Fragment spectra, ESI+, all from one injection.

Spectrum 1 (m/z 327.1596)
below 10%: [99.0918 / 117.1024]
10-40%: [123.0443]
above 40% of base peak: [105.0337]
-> Ion C20H23O4+, likely [M+H]+ of C20H22O4; structure open. Likely class: Benzene and substituted derivatives. (p = 0.97). Elutes at 396 s.
Fragment ions: 123.0443: C7H7O2+; 105.0337: C7H5O+
Ranked candidates for C20H22O4 [M+H]+: 6-benzoyloxyhexyl benzoate, O=C(OCCCCCCOC(=O)c1ccccc1)c1ccccc1 (44%); other (56%)

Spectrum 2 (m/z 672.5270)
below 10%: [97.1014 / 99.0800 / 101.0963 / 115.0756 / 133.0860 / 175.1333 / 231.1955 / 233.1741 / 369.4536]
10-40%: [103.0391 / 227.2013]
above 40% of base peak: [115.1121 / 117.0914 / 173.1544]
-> Ion C34H74NO11+, likely [M+NH4]+ of C34H70O11; structure open. Likely class: Organooxygen compounds. (p = 0.95). Elutes at 399 s.
Fragment ions: 231.1955: C13H27O3+; 227.2013: C14H27O2+; 175.1333: C9H19O3+; 173.1544: C10H21O2+; 133.0860: C6H13O3+; 117.0914: C6H13O2+; 115.1121: C7H15O+; 115.0756: C6H11O2+; 103.0391: C4H7O3+; 101.0963: C6H13O+; 97.1014: C7H13+
Ranked candidates for C34H70O11 [M+NH4]+: CCCCOC(C)COC(C)COC(C)COC(C)COC(C)COC(C)COC(C)COC(C)COC(C)COC(C)CO (20%); CCCCOCC(C)OCC(C)OCC(C)OCC(C)OCC(C)OCC(C)OCC(C)OCC(C)OCC(C)OCC(C)O (in silico) (13%); other (67%)

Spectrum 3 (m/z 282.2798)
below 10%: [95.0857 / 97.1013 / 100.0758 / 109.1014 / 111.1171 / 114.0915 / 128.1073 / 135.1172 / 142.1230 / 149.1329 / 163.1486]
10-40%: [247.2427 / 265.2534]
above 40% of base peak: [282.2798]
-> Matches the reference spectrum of FA 18:1 amide: C18H35NO, ion [M+H]+. The chain is known only by its carbons and double bonds. Class: fatty acid amide. Elutes at 408 s.
Fragment ions: 282.2798: C18H36NO+ (precursor); 265.2534: C18H33O+ (NH3 lost); 247.2427: C18H31+ (H2O + NH3 lost); 149.1329: C11H17+; 142.1230: C8H16NO+; 135.1172: C10H15+; 128.1073: C7H14NO+; 114.0915: C6H12NO+; 111.1171: C8H15+; 109.1014: C8H13+; 100.0758: C5H10NO+; 97.1013: C7H13+; 95.0857: C7H11+

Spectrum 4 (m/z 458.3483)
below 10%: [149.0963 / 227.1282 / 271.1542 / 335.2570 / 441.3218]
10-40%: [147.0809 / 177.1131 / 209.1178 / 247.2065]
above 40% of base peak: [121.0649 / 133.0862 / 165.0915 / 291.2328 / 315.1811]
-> Ion C25H48NO6+, likely [M+NH4]+ of C25H44O6; structure open. Likely class: Benzene and substituted derivatives. (p = 1.00). Elutes at 423 s.
Fragment ions: 441.3218: C25H45O6+ (NH3 lost); 315.1811: C16H27O6+; 271.1542: C14H23O5+; 247.2065: C17H27O+; 227.1282: C12H19O4+; 209.1178: C12H17O3+; 165.0915: C10H13O2+; 149.0963: C10H13O+; 147.0809: C10H11O+; 121.0649: C8H9O+
Ranked candidates for C25H44O6 [M+NH4]+: CCCCCCC(C)(C)c1ccc(OCCOCCOCCOCCOCCO)cc1 (43%); CCCCCCCCCc1ccc(OCCOCCOCCOCCOCCO)cc1 (11%); CCCCCC(C)(CC)c1ccc(OCCOCCOCCOCCOCCO)cc1 (4%); CCC(C)CCC(CC)c1ccc(OCCOCCOCCOCCOCCO)cc1 (4%); other (38%)

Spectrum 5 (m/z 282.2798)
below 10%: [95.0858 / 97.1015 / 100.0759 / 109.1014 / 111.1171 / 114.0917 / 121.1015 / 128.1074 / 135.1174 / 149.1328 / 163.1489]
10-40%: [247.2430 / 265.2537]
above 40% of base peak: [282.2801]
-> FA 18:1 amide, C18H35NO, [M+H]+ (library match). Belongs to fatty acid amide. Elutes at 433 s.
Fragment ions: 282.2801: C18H36NO+ (precursor); 265.2537: C18H33O+ (NH3 lost); 247.2430: C18H31+ (H2O + NH3 lost); 149.1328: C11H17+; 135.1174: C10H15+; 128.1074: C7H14NO+; 121.1015: C9H13+; 114.0917: C6H12NO+; 111.1171: C8H15+; 109.1014: C8H13+; 100.0759: C5H10NO+; 97.1015: C7H13+; 95.0858: C7H11+

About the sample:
Organism: Homo sapiens
Instrument: LTQ Orbitrap Velos
Study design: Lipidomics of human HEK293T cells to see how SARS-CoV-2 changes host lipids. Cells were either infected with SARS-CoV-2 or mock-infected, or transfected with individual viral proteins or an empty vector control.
Material: cells
Treatment: SARS-CoV-2 infection (USA-WA1/2020)
Strain: HEK293T-ACE2
Study: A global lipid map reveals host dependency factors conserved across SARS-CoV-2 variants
